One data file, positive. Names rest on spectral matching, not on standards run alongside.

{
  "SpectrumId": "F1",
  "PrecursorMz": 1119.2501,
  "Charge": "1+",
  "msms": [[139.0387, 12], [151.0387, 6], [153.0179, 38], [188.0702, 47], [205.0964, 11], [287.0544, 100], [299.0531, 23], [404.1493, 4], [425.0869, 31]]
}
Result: No annotation. Elutes at 3.3 min.

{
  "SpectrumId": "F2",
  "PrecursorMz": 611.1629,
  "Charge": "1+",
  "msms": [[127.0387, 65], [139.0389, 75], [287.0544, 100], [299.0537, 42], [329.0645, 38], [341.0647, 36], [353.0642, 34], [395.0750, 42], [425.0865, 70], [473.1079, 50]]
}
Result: Ion formula C27H31O16+; adduct and structure open. (p = 0.96). Elutes at 3.3 min.
Peak assignments: 473.1079: C23H21O11+ | 341.0647: C18H13O7+ | 329.0645: C17H13O7+ | 287.0544: C15H11O6+ | 139.0389: C7H7O3+ | 127.0387: C6H7O3+

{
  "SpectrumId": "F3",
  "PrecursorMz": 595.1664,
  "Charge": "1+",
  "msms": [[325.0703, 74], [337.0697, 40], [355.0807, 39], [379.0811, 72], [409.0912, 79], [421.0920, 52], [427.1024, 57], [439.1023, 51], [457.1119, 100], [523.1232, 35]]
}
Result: Level 2: Vicenin 2 | C27H30O15 | [M+H]+ | O=c1cc(-c2ccc(O)cc2)oc2c(C3OC(CO)C(O)C(O)C3O)c(O)c(C3OC(CO)C(O)C(O)C3O)c(O)c12 No standard was run, so an isomer is possible. Class: Phenylpropanoids and polyketides / Flavonoids. Elutes at 3.4 min.
Peak assignments: 523.1232: C27H23O11+ loss of H8O4 | 457.1119: C23H21O10+ | 427.1024: C22H19O9+ | 355.0807: C19H15O7+ | 337.0697: C19H13O6+ | 325.0703: C18H13O6+

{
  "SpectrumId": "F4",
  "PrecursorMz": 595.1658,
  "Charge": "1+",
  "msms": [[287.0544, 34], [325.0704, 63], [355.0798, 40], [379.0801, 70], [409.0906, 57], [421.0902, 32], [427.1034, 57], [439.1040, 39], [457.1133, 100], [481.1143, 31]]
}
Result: Level 2: Vicenin 2 | C27H30O15 | [M+H]+ | O=c1cc(-c2ccc(O)cc2)oc2c(C3OC(CO)C(O)C(O)C3O)c(O)c(C3OC(CO)C(O)C(O)C3O)c(O)c12 A positional isomer or stereoisomer could give the same spectrum. Elutes at 3.4 min.
Peak assignments: 481.1143: C25H21O10+ | 457.1133: C23H21O10+ | 427.1034: C22H19O9+ | 325.0704: C18H13O6+ | 287.0544: C15H11O6+

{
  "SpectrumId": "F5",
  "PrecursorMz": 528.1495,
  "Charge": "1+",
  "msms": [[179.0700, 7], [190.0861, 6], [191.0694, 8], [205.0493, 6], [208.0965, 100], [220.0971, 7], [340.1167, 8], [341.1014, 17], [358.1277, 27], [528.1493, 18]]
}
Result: Ion C26H26NO11+, likely [M+H]+ of C26H25NO11; structure open. Class: Flavonoids. (p = 0.99). Elutes at 3.4 min.
Peak assignments: 528.1493: C26H26NO11+ (precursor) | 358.1277: C19H20NO6+ | 341.1014: C19H17O6+ | 340.1167: C19H18NO5+ | 220.0971: C12H14NO3+ | 208.0965: C11H14NO3+ | 205.0493: C11H9O4+ | 190.0861: C11H12NO2+ | 179.0700: C10H11O3+
Chance of each structure for C26H25NO11 [M+H]+: O=C(OC1Cc2c(O)cc(O)c(C3CCCN3)c2OC1c1cc(O)c(O)c(O)c1)c1cc(O)c(O)c(O)c1 (in silico): 15% | something else: 85%

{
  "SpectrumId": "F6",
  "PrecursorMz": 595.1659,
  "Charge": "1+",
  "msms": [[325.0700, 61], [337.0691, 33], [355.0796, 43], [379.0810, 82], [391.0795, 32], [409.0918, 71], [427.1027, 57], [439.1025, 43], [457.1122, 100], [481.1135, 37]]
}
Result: Level 2: Vicenin 2 | C27H30O15 | [M+H]+ | O=c1cc(-c2ccc(O)cc2)oc2c(C3OC(CO)C(O)C(O)C3O)c(O)c(C3OC(CO)C(O)C(O)C3O)c(O)c12 A positional isomer or stereoisomer could give the same spectrum. Elutes at 3.4 min.
Peak assignments: 481.1135: C25H21O10+ | 457.1122: C23H21O10+ | 427.1027: C22H19O9+ | 325.0700: C18H13O6+

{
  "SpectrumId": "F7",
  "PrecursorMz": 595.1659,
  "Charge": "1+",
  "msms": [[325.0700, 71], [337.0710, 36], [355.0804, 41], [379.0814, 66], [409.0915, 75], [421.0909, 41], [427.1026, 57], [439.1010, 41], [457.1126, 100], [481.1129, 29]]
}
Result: Vicenin 2, C27H30O15, [M+H]+, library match (level 2). SMILES C(O)C1OC(c2c(O)c(C3OC(CO)C(O)C(O)C3O)c(O)c3c(=O)cc(-c4ccc(O)cc4)oc23)C(O)C(O)C1O. Belongs to Flavonoids. Elutes at 3.4 min.
Peak assignments: 481.1129: C25H21O10+ | 457.1126: C23H21O10+ | 427.1026: C22H19O9+ | 355.0804: C19H15O7+ | 337.0710: C19H13O6+ | 325.0700: C18H13O6+

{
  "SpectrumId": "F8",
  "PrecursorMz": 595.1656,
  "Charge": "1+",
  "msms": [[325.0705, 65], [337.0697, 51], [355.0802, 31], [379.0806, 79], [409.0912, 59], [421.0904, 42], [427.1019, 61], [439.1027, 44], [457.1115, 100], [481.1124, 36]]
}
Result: Level 2: Vicenin 2 | C27H30O15 | [M+H]+ | O=c1cc(-c2ccc(O)cc2)oc2c(C3OC(CO)C(O)C(O)C3O)c(O)c(C3OC(CO)C(O)C(O)C3O)c(O)c12 Isomers are not excluded. (Phenylpropanoids and polyketides / Flavonoids). Elutes at 3.5 min.
Peak assignments: 481.1124: C25H21O10+ | 457.1115: C23H21O10+ | 427.1019: C22H19O9+ | 355.0802: C19H15O7+ | 337.0697: C19H13O6+ | 325.0705: C18H13O6+

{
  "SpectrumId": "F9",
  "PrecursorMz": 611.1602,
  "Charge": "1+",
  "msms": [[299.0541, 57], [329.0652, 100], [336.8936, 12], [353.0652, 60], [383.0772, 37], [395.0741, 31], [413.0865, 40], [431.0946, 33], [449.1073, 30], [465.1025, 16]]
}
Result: Ion formula C27H31O16+; adduct and structure open. Class: Flavonoids. (p = 1.00). Elutes at 3.5 min.
Peak assignments: 465.1025: C21H21O12+ | 449.1073: C21H21O11+ | 413.0865: C21H17O9+ | 383.0772: C20H15O8+ | 353.0652: C19H13O7+ | 329.0652: C17H13O7+ | 299.0541: C16H11O6+

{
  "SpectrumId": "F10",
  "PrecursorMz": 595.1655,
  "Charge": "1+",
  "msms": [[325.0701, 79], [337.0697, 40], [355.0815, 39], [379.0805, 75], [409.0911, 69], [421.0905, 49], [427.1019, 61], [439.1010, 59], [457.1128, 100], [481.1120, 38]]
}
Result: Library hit: Vicenin 2; C27H30O15; [M+H]+; C(O)C1OC(c2c(O)c(C3OC(CO)C(O)C(O)C3O)c3oc(-c4ccc(O)cc4)cc(=O)c3c2O)C(O)C(O)C1O. Elutes at 3.5 min.
Peak assignments: 481.1120: C25H21O10+ | 457.1128: C23H21O10+ | 427.1019: C22H19O9+ | 355.0815: C19H15O7+ | 337.0697: C19H13O6+ | 325.0701: C18H13O6+

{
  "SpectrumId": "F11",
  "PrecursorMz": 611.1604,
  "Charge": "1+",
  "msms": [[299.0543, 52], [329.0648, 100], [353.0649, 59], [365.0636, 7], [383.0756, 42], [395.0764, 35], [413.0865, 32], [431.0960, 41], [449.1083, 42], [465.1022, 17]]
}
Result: Ion formula C27H31O16+; adduct and structure open. Class: Flavonoids. (p = 1.00). Elutes at 3.5 min.
Peak assignments: 465.1022: C21H21O12+ | 449.1083: C21H21O11+ | 431.0960: C21H19O10+ | 413.0865: C21H17O9+ | 383.0756: C20H15O8+ | 353.0649: C19H13O7+ | 329.0648: C17H13O7+ | 299.0543: C16H11O6+

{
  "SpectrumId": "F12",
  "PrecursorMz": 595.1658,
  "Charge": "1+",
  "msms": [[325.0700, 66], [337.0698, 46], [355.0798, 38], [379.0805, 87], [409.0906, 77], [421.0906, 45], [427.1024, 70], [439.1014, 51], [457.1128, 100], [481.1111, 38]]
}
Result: Level 2: Vicenin 2 | C27H30O15 | [M+H]+ | O=c1cc(-c2ccc(O)cc2)oc2c(C3OC(CO)C(O)C(O)C3O)c(O)c(C3OC(CO)C(O)C(O)C3O)c(O)c12. Class: Phenylpropanoids and polyketides / Flavonoids. Elutes at 3.5 min.
Peak assignments: 481.1111: C25H21O10+ | 457.1128: C23H21O10+ | 427.1024: C22H19O9+ | 337.0698: C19H13O6+ | 325.0700: C18H13O6+

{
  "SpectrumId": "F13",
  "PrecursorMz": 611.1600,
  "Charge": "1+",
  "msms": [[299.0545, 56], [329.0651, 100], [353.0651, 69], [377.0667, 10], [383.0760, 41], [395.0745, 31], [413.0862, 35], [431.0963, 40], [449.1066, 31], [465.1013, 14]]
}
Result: Ion formula C27H31O16+; adduct and structure open. Class: Flavonoids. (p = 1.00). Elutes at 3.5 min.
Peak assignments: 465.1013: C21H21O12+ | 449.1066: C21H21O11+ | 431.0963: C21H19O10+ | 413.0862: C21H17O9+ | 383.0760: C20H15O8+ | 353.0651: C19H13O7+ | 329.0651: C17H13O7+ | 299.0545: C16H11O6+

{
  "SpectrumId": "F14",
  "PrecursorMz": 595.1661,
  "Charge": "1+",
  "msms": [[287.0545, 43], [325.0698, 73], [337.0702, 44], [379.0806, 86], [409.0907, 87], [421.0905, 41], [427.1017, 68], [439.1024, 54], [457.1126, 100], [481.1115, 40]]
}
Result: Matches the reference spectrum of Vicenin 2. Formula C27H30O15, ion [M+H]+, structure O=c1cc(-c2ccc(O)cc2)oc2c(C3OC(CO)C(O)C(O)C3O)c(O)c(C3OC(CO)C(O)C(O)C3O)c(O)c12. Class: Phenylpropanoids and polyketides / Flavonoids. Elutes at 3.5 min.
Peak assignments: 481.1115: C25H21O10+ | 457.1126: C23H21O10+ | 427.1017: C22H19O9+ | 337.0702: C19H13O6+ | 325.0698: C18H13O6+ | 287.0545: C15H11O6+

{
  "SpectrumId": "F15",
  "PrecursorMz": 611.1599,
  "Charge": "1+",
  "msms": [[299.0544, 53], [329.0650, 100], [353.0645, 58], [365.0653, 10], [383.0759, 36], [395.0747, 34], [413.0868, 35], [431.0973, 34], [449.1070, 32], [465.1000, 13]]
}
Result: Ion formula C27H31O16+; adduct and structure open. Class: Flavonoids. (p = 1.00). Elutes at 3.5 min.
Peak assignments: 449.1070: C21H21O11+ | 431.0973: C21H19O10+ | 413.0868: C21H17O9+ | 383.0759: C20H15O8+ | 353.0645: C19H13O7+ | 329.0650: C17H13O7+ | 299.0544: C16H11O6+

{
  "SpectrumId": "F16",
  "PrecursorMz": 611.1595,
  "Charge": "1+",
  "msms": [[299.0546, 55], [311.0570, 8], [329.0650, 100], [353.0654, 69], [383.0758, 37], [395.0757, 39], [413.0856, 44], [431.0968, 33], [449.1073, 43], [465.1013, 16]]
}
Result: Ion formula C27H31O16+; adduct and structure open. Class: Flavonoids. (p = 1.00). Elutes at 3.6 min.
Peak assignments: 465.1013: C21H21O12+ | 449.1073: C21H21O11+ | 431.0968: C21H19O10+ | 413.0856: C21H17O9+ | 383.0758: C20H15O8+ | 353.0654: C19H13O7+ | 329.0650: C17H13O7+ | 299.0546: C16H11O6+

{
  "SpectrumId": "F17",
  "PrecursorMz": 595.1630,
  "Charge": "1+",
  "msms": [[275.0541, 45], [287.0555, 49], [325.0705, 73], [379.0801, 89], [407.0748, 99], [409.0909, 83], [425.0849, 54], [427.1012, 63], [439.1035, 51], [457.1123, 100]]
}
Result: Ion formula C27H31O15+; adduct and structure open. (p = 1.00). Elutes at 3.6 min.
Peak assignments: 457.1123: C23H21O10+ | 427.1012: C22H19O9+ | 325.0705: C18H13O6+ | 287.0555: C15H11O6+ | 275.0541: C14H11O6+

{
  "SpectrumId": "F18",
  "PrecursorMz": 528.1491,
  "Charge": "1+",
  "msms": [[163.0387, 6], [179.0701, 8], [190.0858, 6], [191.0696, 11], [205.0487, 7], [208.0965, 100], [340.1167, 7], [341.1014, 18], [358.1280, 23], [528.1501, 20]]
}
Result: Ion C26H26NO11+, likely [M+H]+ of C26H25NO11; structure open. (p = 0.99). Elutes at 3.6 min.
Peak assignments: 528.1501: C26H26NO11+ (precursor) | 358.1280: C19H20NO6+ | 341.1014: C19H17O6+ | 340.1167: C19H18NO5+ | 208.0965: C11H14NO3+ | 191.0696: C11H11O3+ | 190.0858: C11H12NO2+ | 179.0701: C10H11O3+ | 163.0387: C9H7O3+
Chance of each structure for C26H25NO11 [M+H]+: O=C(OC1Cc2c(O)cc(O)c(C3CCCN3)c2OC1c1cc(O)c(O)c(O)c1)c1cc(O)c(O)c(O)c1 (in silico): 15% | something else: 85%

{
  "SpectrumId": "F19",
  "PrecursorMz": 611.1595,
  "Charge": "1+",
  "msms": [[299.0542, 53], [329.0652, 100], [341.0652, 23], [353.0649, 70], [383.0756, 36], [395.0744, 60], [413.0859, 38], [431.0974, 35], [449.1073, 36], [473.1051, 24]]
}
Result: Ion formula C27H31O16+; adduct and structure open. (p = 1.00). Elutes at 3.6 min.
Peak assignments: 449.1073: C21H21O11+ | 431.0974: C21H19O10+ | 413.0859: C21H17O9+ | 383.0756: C20H15O8+ | 353.0649: C19H13O7+ | 341.0652: C18H13O7+ | 329.0652: C17H13O7+ | 299.0542: C16H11O6+

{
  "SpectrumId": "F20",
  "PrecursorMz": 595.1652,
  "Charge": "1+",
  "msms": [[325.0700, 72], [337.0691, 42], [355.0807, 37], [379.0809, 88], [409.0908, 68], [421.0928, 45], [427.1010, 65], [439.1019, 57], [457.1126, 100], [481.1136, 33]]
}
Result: [M+H]+, C27H30O15, O=c1cc(-c2ccc(O)cc2)oc2c(C3OC(CO)C(O)C(O)C3O)c(O)c(C3OC(CO)C(O)C(O)C3O)c(O)c12, Vicenin 2 [level 2] A positional isomer or stereoisomer could give the same spectrum. Elutes at 3.6 min.
Peak assignments: 481.1136: C25H21O10+ | 457.1126: C23H21O10+ | 427.1010: C22H19O9+ | 355.0807: C19H15O7+ | 325.0700: C18H13O6+

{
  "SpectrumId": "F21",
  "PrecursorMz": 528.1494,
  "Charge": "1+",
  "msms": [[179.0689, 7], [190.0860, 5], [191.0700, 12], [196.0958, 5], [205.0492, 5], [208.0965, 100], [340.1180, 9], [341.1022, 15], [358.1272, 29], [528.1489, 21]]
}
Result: Ion C26H26NO11+, likely [M+H]+ of C26H25NO11; structure open. Class: Flavonoids. (p = 0.99). Elutes at 3.6 min.
Peak assignments: 528.1489: C26H26NO11+ (precursor) | 358.1272: C19H20NO6+ | 341.1022: C19H17O6+ | 340.1180: C19H18NO5+ | 208.0965: C11H14NO3+ | 205.0492: C11H9O4+ | 191.0700: C11H11O3+ | 190.0860: C11H12NO2+
Chance of each structure for C26H25NO11 [M+H]+: O=C(OC1Cc2c(O)cc(O)c(C3CCCN3)c2OC1c1cc(O)c(O)c(O)c1)c1cc(O)c(O)c(O)c1 (in silico): 15% | something else: 85%

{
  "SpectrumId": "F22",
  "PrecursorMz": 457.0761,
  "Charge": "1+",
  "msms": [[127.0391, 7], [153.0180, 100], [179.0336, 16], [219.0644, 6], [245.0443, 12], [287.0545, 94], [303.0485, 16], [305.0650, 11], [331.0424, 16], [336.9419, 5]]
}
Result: Ion C22H17O11+, likely [M+H]+ of C22H16O11; structure open. (p = 0.92). Elutes at 3.6 min.
Peak assignments: 305.0650: C15H13O7+ | 287.0545: C15H11O6+ | 245.0443: C13H9O5+ | 219.0644: C12H11O4+ | 179.0336: C9H7O4+ | 153.0180: C7H5O4+ | 127.0391: C6H7O3+

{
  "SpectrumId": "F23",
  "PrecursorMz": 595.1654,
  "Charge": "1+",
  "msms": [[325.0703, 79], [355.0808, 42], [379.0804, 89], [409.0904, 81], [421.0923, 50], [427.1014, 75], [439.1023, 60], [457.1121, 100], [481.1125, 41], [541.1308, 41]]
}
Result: C27H30O15, seen as [M+H]+. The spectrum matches Vicenin 2, O=c1cc(-c2ccc(O)cc2)oc2c(C3OC(CO)C(O)C(O)C3O)c(O)c(C3OC(CO)C(O)C(O)C3O)c(O)c12 (MSI level 2). (Flavonoids). Elutes at 3.6 min.
Peak assignments: 481.1125: C25H21O10+ | 457.1121: C23H21O10+ | 427.1014: C22H19O9+ | 355.0808: C19H15O7+ | 325.0703: C18H13O6+

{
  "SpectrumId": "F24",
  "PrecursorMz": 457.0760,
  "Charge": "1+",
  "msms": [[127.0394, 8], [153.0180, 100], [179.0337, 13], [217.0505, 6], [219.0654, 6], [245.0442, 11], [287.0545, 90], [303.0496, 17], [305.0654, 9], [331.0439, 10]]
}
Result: Ion formula C22H17O11+; adduct and structure open. (p = 0.98). Elutes at 3.6 min.
Peak assignments: 331.0439: C16H11O8+ | 305.0654: C15H13O7+ | 303.0496: C15H11O7+ | 287.0545: C15H11O6+ | 245.0442: C13H9O5+ | 219.0654: C12H11O4+ | 217.0505: C12H9O4+ | 179.0337: C9H7O4+ | 153.0180: C7H5O4+ | 127.0394: C6H7O3+

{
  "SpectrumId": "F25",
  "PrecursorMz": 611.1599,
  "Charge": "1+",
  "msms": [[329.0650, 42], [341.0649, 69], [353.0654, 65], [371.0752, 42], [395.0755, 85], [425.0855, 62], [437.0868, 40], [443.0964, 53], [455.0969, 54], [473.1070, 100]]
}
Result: Ion formula C27H31O16+; adduct and structure open. (p = 1.00). Elutes at 3.6 min.
Peak assignments: 473.1070: C23H21O11+ | 443.0964: C22H19O10+ | 371.0752: C19H15O8+ | 353.0654: C19H13O7+ | 341.0649: C18H13O7+ | 329.0650: C17H13O7+

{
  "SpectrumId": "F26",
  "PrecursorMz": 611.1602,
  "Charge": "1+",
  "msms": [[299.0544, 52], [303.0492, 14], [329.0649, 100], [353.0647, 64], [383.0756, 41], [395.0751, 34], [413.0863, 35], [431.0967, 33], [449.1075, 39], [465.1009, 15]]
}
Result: Ion formula C27H31O16+; adduct and structure open. Class: Flavonoids. (p = 1.00). Elutes at 3.6 min.
Peak assignments: 449.1075: C21H21O11+ | 431.0967: C21H19O10+ | 413.0863: C21H17O9+ | 383.0756: C20H15O8+ | 353.0647: C19H13O7+ | 329.0649: C17H13O7+ | 303.0492: C15H11O7+ | 299.0544: C16H11O6+

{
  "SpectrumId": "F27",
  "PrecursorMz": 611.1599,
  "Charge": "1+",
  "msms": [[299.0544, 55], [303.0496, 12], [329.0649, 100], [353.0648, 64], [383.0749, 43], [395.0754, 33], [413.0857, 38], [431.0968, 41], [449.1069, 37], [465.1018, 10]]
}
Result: Ion formula C27H31O16+; adduct and structure open. Class: Flavonoids. (p = 1.00). Elutes at 3.7 min.
Peak assignments: 465.1018: C21H21O12+ | 449.1069: C21H21O11+ | 431.0968: C21H19O10+ | 413.0857: C21H17O9+ | 383.0749: C20H15O8+ | 353.0648: C19H13O7+ | 329.0649: C17H13O7+ | 303.0496: C15H11O7+ | 299.0544: C16H11O6+

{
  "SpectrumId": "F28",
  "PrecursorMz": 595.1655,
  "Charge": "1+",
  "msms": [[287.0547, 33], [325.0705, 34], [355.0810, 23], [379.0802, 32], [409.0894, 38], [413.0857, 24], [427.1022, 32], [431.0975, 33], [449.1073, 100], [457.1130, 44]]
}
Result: Ion formula C27H31O15+; adduct and structure open. (p = 1.00). Elutes at 3.7 min.
Peak assignments: 457.1130: C23H21O10+ | 449.1073: C21H21O11+ | 431.0975: C21H19O10+ | 427.1022: C22H19O9+ | 413.0857: C21H17O9+ | 355.0810: C19H15O7+ | 325.0705: C18H13O6+ | 287.0547: C15H11O6+

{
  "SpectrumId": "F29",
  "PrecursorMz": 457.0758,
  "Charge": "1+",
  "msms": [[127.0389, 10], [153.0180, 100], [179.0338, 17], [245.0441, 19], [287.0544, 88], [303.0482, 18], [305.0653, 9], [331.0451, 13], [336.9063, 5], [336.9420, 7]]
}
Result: Ion C22H17O11+, likely [M+H]+ of C22H16O11; structure open. (p = 0.92). Elutes at 3.7 min.
Peak assignments: 331.0451: C16H11O8+ | 305.0653: C15H13O7+ | 287.0544: C15H11O6+ | 245.0441: C13H9O5+ | 179.0338: C9H7O4+ | 153.0180: C7H5O4+ | 127.0389: C6H7O3+

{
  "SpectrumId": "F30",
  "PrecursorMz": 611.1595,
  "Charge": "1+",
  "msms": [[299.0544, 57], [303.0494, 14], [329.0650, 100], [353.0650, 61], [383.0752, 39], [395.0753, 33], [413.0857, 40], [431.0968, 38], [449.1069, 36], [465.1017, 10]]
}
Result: Ion formula C27H31O16+; adduct and structure open. Class: Flavonoids. (p = 1.00). Elutes at 3.7 min.
Peak assignments: 465.1017: C21H21O12+ | 449.1069: C21H21O11+ | 431.0968: C21H19O10+ | 413.0857: C21H17O9+ | 383.0752: C20H15O8+ | 353.0650: C19H13O7+ | 329.0650: C17H13O7+ | 303.0494: C15H11O7+ | 299.0544: C16H11O6+

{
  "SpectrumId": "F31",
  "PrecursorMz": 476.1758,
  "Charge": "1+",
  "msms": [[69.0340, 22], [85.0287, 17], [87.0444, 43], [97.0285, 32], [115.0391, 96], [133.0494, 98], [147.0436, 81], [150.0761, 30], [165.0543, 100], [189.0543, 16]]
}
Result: Ion formula C20H30NO12+; adduct and structure open. (p = 1.00). Elutes at 3.7 min.
Peak assignments: 189.0543: C11H9O3+ | 165.0543: C9H9O3+ | 150.0761: C5H12NO4+ | 147.0436: C9H7O2+ | 133.0494: C5H9O4+ | 115.0391: C5H7O3+ | 97.0285: C5H5O2+ | 87.0444: C4H7O2+ | 85.0287: C4H5O2+ | 69.0340: C4H5O+

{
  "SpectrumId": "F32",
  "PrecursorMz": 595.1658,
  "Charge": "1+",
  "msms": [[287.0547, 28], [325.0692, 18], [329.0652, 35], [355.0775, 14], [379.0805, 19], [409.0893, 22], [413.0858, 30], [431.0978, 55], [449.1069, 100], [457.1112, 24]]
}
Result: Ion formula C27H31O15+; adduct and structure open. Class: Flavonoids. (p = 1.00). Elutes at 3.7 min.
Peak assignments: 457.1112: C23H21O10+ | 449.1069: C21H21O11+ | 431.0978: C21H19O10+ | 413.0858: C21H17O9+ | 329.0652: C17H13O7+ | 287.0547: C15H11O6+

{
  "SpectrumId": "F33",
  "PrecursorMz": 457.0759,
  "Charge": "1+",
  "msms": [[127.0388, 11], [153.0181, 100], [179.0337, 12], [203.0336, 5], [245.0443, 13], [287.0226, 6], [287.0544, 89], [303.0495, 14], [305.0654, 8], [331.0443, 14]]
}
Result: Ion formula C22H17O11+; adduct and structure open. (p = 0.98). Elutes at 3.7 min.
Peak assignments: 331.0443: C16H11O8+ | 305.0654: C15H13O7+ | 303.0495: C15H11O7+ | 287.0544: C15H11O6+ | 245.0443: C13H9O5+ | 203.0336: C11H7O4+ | 179.0337: C9H7O4+ | 153.0181: C7H5O4+ | 127.0388: C6H7O3+

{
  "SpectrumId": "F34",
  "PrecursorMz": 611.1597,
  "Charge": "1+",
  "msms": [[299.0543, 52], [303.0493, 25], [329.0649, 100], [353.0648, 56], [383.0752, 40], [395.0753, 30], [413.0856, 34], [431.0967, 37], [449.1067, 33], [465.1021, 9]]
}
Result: Ion formula C27H31O16+; adduct and structure open. Class: Flavonoids. (p = 1.00). Elutes at 3.7 min.
Peak assignments: 465.1021: C21H21O12+ | 449.1067: C21H21O11+ | 431.0967: C21H19O10+ | 413.0856: C21H17O9+ | 383.0752: C20H15O8+ | 353.0648: C19H13O7+ | 329.0649: C17H13O7+ | 303.0493: C15H11O7+ | 299.0543: C16H11O6+

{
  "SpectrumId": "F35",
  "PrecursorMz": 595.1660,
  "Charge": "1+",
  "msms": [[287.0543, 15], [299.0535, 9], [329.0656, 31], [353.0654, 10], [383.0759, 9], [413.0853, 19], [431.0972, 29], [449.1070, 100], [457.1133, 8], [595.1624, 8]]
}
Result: Ion formula C27H31O15+; adduct and structure open. (p = 1.00). Elutes at 3.7 min.
Peak assignments: 595.1624: C27H31O15+ (precursor) | 457.1133: C23H21O10+ | 449.1070: C21H21O11+ | 431.0972: C21H19O10+ | 413.0853: C21H17O9+ | 383.0759: C20H15O8+ | 353.0654: C19H13O7+ | 329.0656: C17H13O7+ | 287.0543: C15H11O6+

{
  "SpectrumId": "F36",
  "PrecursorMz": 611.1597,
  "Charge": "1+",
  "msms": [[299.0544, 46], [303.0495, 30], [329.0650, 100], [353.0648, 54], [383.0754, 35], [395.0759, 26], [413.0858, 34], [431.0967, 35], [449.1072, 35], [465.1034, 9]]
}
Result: Ion formula C27H31O16+; adduct and structure open. Class: Flavonoids. (p = 1.00). Elutes at 3.7 min.
Peak assignments: 465.1034: C21H21O12+ | 449.1072: C21H21O11+ | 431.0967: C21H19O10+ | 413.0858: C21H17O9+ | 383.0754: C20H15O8+ | 353.0648: C19H13O7+ | 329.0650: C17H13O7+ | 303.0495: C15H11O7+ | 299.0544: C16H11O6+

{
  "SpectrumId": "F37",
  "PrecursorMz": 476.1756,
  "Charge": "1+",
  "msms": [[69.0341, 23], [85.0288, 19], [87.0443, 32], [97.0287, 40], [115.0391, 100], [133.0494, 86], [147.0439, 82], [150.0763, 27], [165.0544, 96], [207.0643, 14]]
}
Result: Ion formula C20H30NO12+; adduct and structure open. (p = 1.00). Elutes at 3.7 min.
Peak assignments: 165.0544: C9H9O3+ | 150.0763: C5H12NO4+ | 147.0439: C9H7O2+ | 133.0494: C5H9O4+ | 115.0391: C5H7O3+ | 97.0287: C5H5O2+ | 87.0443: C4H7O2+ | 85.0288: C4H5O2+ | 69.0341: C4H5O+

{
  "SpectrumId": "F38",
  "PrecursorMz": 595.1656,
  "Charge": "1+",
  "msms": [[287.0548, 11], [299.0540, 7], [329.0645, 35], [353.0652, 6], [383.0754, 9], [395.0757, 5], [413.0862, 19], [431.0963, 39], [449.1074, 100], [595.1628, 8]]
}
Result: Ion formula C27H31O15+; adduct and structure open. (p = 1.00). Elutes at 3.7 min.
Peak assignments: 595.1628: C27H31O15+ (precursor) | 449.1074: C21H21O11+ | 431.0963: C21H19O10+ | 413.0862: C21H17O9+ | 383.0754: C20H15O8+ | 353.0652: C19H13O7+ | 329.0645: C17H13O7+ | 299.0540: C16H11O6+ | 287.0548: C15H11O6+

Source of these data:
Sample origin: Cissus rotundifolia
Instrument: Orbitrap Fusion
Study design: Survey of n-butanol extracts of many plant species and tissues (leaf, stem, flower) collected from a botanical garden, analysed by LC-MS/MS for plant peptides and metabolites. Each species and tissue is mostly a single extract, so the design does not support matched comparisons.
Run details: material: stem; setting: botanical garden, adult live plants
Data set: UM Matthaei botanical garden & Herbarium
Tags: Plant peptides
